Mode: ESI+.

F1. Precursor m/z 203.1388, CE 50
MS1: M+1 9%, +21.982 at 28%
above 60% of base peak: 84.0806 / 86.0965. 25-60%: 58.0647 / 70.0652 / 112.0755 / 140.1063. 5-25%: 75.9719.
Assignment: Fragments: 86.0965 C5H12N+, 84.0806 C5H10N+. The ion is C9H19N2O3+. Likely class: Carboxylic acids and derivatives. Confidence 1.00. RT 11.2 min.

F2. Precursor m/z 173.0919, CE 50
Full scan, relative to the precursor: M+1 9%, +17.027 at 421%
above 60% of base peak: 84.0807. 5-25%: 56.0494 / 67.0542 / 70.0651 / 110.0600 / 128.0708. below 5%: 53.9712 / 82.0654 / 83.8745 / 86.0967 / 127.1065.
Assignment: Peaks explained: 84.0807 C5H10N+, 70.0651 C4H8N+, 67.0542 C5H7+. Ion C7H13N2O3+, likely [M+H]+ of C7H12N2O3; structure open. Confidence 0.78. RT 11.2 min.
Chance of each structure for C7H12N2O3 [M+H]+: 2-oxo-1,3-diazocane-4-carboxylic acid, O=C1NCCCCC(C(=O)O)N1, p=0.10; NC(CCCCN=C=O)C(=O)O (in silico), p=0.04; other, p=0.86

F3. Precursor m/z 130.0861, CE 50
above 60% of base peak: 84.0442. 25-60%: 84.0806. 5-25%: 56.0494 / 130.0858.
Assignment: Assigned ions: 84.0806 C5H10N+, 84.0442 C4H6NO+, 56.0494 C3H6N+. The ion is C6H12NO2+. May be an in-source fragment. Confidence 1.00. RT 11.2 min.

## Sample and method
Source: Escherichia coli
Acquired on: Thermo Orbitrap Exploris 240
Sample metadata: time: 4 h; strain: clinical isolate; material: culture supernatant; treatment: untreated growth control
Data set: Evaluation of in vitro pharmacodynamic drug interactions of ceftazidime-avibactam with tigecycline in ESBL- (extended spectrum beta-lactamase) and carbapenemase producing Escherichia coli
